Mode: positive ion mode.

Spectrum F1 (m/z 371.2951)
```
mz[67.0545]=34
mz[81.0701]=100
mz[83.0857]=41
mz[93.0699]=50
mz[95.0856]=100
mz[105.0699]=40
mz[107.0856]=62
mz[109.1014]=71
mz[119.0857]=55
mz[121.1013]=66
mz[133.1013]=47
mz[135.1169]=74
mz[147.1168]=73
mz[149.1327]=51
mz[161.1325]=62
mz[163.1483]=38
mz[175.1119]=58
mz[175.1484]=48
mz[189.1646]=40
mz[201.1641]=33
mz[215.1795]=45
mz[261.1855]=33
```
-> No annotation. Eluted at 5.4 min.

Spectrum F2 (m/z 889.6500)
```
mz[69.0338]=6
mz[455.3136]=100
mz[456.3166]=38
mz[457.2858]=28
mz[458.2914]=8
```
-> No annotation. Eluted at 5.4 min.

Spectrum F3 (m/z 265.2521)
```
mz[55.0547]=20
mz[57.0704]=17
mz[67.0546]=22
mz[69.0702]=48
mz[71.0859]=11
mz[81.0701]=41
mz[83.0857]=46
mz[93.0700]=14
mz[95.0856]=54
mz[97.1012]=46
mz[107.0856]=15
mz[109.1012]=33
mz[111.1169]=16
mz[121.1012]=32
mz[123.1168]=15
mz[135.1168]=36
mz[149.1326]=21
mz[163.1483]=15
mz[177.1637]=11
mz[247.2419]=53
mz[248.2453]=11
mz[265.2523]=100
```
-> The ion is C18H33O+. Likely class: Fatty Acyls. Eluted at 5.4 min.
Assigned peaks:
55.0547 C4H7+
57.0704 C4H9+
67.0546 C5H7+
69.0702 C5H9+
71.0859 C5H11+
81.0701 C6H9+
83.0857 C6H11+
93.0700 C7H9+
95.0856 C7H11+
97.1012 C7H13+
107.0856 C8H11+
109.1012 C8H13+
111.1169 C8H15+
121.1012 C9H13+
123.1168 C9H15+
135.1168 C10H15+
149.1326 C11H17+
163.1483 C12H19+
177.1637 C13H21+
247.2419 C18H31+
265.2523 C18H33O+ precursor

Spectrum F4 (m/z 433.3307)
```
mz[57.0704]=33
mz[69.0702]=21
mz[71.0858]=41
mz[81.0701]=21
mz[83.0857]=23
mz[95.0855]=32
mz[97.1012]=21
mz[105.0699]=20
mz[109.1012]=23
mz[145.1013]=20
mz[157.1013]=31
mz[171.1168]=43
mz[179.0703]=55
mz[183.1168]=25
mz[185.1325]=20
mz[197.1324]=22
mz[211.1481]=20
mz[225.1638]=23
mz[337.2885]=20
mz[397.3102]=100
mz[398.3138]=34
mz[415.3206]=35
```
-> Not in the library, but it fragments like cholestan-6-oxo-3,5-diol (LMST01010126) (CC(C)CCCC(C)C1CCC2C3CC(=O)C4(O)CC(O)CCC4(C)C3CCC12C) offset by +13.9793 = +O -H2. 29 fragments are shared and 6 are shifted. Formula C27H44O4, [M+H]+. The formula is firmer than the structure. Eluted at 5.4 min.
Assigned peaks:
57.0704 C4H9+
69.0702 C5H9+
71.0858 C5H11+
81.0701 C6H9+
83.0857 C6H11+
95.0855 C7H11+
97.1012 C7H13+
105.0699 C8H9+
109.1012 C8H13+
145.1013 C11H13+
157.1013 C12H13+
171.1168 C13H15+
185.1325 C14H17+
197.1324 C15H17+
211.1481 C16H19+
397.3102 C27H41O2+
415.3206 C27H43O3+

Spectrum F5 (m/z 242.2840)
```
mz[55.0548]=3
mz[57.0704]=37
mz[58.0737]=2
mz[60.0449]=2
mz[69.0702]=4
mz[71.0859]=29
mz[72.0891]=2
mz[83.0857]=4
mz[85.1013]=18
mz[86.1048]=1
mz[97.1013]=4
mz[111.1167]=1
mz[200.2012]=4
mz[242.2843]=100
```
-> The ion is C16H36N+. Likely class: Organonitrogen compounds. Eluted at 5.4 min.
Assigned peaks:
55.0548 C4H7+
57.0704 C4H9+
69.0702 C5H9+
71.0859 C5H11+
83.0857 C6H11+
85.1013 C6H13+
97.1013 C7H13+
242.2843 C16H36N+ precursor

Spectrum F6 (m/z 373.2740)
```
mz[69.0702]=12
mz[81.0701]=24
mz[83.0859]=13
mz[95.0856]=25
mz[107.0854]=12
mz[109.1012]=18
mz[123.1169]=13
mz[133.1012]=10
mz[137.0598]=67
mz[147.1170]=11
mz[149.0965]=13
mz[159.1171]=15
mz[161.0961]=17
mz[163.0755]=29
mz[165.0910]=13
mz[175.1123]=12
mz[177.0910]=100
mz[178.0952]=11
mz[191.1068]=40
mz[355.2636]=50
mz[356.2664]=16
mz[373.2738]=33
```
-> The ion is C24H37O3+. Eluted at 5.4 min.
Assigned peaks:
69.0702 C5H9+
81.0701 C6H9+
83.0859 C6H11+
95.0856 C7H11+
107.0854 C8H11+
109.1012 C8H13+
123.1169 C9H15+
133.1012 C10H13+
137.0598 C8H9O2+
147.1170 C11H15+
149.0965 C10H13O+
159.1171 C12H15+
161.0961 C11H13O+
163.0755 C10H11O2+
165.0910 C10H13O2+
175.1123 C12H15O+
177.0910 C11H13O2+
191.1068 C12H15O2+
355.2636 C24H35O2+
373.2738 C24H37O3+ precursor

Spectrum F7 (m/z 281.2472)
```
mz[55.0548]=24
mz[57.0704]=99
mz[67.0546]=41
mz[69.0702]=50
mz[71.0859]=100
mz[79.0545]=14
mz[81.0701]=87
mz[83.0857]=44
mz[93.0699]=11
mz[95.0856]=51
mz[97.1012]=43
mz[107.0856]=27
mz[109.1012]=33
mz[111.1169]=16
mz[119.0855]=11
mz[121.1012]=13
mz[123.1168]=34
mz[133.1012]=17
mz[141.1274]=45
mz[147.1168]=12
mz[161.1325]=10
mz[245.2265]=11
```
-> The ion is C18H33O2+. Likely class: Fatty Acyls. Eluted at 5.5 min.
Assigned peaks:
55.0548 C4H7+
57.0704 C4H9+
67.0546 C5H7+
69.0702 C5H9+
71.0859 C5H11+
79.0545 C6H7+
81.0701 C6H9+
83.0857 C6H11+
93.0699 C7H9+
95.0856 C7H11+
97.1012 C7H13+
107.0856 C8H11+
109.1012 C8H13+
111.1169 C8H15+
119.0855 C9H11+
121.1012 C9H13+
123.1168 C9H15+
133.1012 C10H13+
141.1274 C9H17O+
147.1168 C11H15+
245.2265 C18H29+

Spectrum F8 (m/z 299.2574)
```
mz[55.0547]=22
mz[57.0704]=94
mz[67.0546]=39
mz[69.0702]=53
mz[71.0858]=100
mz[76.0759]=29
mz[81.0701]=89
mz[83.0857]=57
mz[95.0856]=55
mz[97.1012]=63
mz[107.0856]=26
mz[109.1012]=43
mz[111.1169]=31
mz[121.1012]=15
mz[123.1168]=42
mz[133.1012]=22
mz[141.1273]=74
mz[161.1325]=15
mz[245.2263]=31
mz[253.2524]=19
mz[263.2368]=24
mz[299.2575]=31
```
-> The ion is C18H35O3+. Likely class: Fatty Acyls. Eluted at 5.5 min.
Assigned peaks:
55.0547 C4H7+
57.0704 C4H9+
67.0546 C5H7+
69.0702 C5H9+
71.0858 C5H11+
81.0701 C6H9+
83.0857 C6H11+
95.0856 C7H11+
97.1012 C7H13+
107.0856 C8H11+
109.1012 C8H13+
111.1169 C8H15+
121.1012 C9H13+
123.1168 C9H15+
133.1012 C10H13+
141.1273 C9H17O+
161.1325 C12H17+
245.2263 C18H29+
253.2524 C17H33O+
263.2368 C18H31O+
299.2575 C18H35O3+ precursor

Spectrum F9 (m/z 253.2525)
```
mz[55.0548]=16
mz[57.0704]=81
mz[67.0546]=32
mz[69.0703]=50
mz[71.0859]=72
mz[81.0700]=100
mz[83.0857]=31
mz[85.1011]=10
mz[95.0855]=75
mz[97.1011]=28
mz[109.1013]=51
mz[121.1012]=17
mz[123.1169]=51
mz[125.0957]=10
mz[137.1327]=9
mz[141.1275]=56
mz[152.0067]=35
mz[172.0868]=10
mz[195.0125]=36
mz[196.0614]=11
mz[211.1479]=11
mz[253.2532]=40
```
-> The ion is C17H33O+. Likely class: Fatty Acyls. Eluted at 5.5 min.
Assigned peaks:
55.0548 C4H7+
57.0704 C4H9+
67.0546 C5H7+
69.0703 C5H9+
71.0859 C5H11+
81.0700 C6H9+
83.0857 C6H11+
85.1011 C6H13+
95.0855 C7H11+
97.1011 C7H13+
109.1013 C8H13+
121.1012 C9H13+
123.1169 C9H15+
125.0957 C8H13O+
137.1327 C10H17+
141.1275 C9H17O+
253.2532 C17H33O+ precursor

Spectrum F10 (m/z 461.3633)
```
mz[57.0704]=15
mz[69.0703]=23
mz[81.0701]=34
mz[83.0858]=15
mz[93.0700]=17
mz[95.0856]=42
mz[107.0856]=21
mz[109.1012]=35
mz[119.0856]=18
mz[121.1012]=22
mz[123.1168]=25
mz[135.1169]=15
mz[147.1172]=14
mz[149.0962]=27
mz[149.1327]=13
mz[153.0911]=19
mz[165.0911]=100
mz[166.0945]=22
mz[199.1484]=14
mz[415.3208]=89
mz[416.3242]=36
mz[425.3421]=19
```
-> The ion is C29H49O4+. Likely class: Prenol lipids. Eluted at 5.5 min.
Assigned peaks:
57.0704 C4H9+
69.0703 C5H9+
81.0701 C6H9+
83.0858 C6H11+
93.0700 C7H9+
95.0856 C7H11+
107.0856 C8H11+
109.1012 C8H13+
119.0856 C9H11+
121.1012 C9H13+
123.1168 C9H15+
135.1169 C10H15+
147.1172 C11H15+
149.0962 C10H13O+
149.1327 C11H17+
153.0911 C9H13O2+
165.0911 C10H13O2+
199.1484 C15H19+
415.3208 C27H43O3+
425.3421 C29H45O2+

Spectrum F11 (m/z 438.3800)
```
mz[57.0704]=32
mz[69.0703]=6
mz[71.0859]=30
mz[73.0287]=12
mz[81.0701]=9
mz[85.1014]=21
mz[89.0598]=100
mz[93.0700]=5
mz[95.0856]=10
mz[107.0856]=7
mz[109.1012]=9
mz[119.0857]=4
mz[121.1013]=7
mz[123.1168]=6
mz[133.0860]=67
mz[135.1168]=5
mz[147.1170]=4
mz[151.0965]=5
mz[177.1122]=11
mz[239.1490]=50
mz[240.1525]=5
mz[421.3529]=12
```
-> Likely formula C23H48O6 ([M+NH4]+, ion C23H52NO6+). Likely class: Organooxygen compounds. Eluted at 5.5 min.
Structure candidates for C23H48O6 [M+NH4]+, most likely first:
2-[2-[2-[2-(2-tridecoxyethoxy)ethoxy]ethoxy]ethoxy]ethanol, CCCCCCCCCCCCCOCCOCCOCCOCCOCCO: 0.49
none of these: 0.51
Assigned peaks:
57.0704 C4H9+
69.0703 C5H9+
71.0859 C5H11+
73.0287 C3H5O2+
81.0701 C6H9+
85.1014 C6H13+
93.0700 C7H9+
95.0856 C7H11+
107.0856 C8H11+
109.1012 C8H13+
119.0857 C9H11+
121.1013 C9H13+
123.1168 C9H15+
135.1168 C10H15+
151.0965 C6H15O4+
239.1490 C10H23O6+
421.3529 C23H49O6+

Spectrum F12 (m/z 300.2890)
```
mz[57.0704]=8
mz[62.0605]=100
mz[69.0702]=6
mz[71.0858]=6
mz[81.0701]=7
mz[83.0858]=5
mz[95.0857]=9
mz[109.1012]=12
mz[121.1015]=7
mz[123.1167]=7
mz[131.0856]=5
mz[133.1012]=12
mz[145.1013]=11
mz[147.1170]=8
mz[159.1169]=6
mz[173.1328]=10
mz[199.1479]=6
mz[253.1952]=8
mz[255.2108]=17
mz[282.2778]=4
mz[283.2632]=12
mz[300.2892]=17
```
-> Level 3: NAE 16:0 | C18H37NO2 | [M+H]+. Eluted at 5.5 min.
Assigned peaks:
57.0704 C4H9+
62.0605 C2H8NO+
69.0702 C5H9+
71.0858 C5H11+
81.0701 C6H9+
83.0858 C6H11+
95.0857 C7H11+
109.1012 C8H13+
121.1015 C9H13+
123.1167 C9H15+
133.1012 C10H13+
147.1170 C11H15+
282.2778 C18H36NO+
283.2632 C18H35O2+
300.2892 C18H38NO2+ precursor

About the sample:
Species: Rattus norvegicus
Mass spectrometer: Q Exactive
Material: feces
Project: ONR RatStudy
Accession: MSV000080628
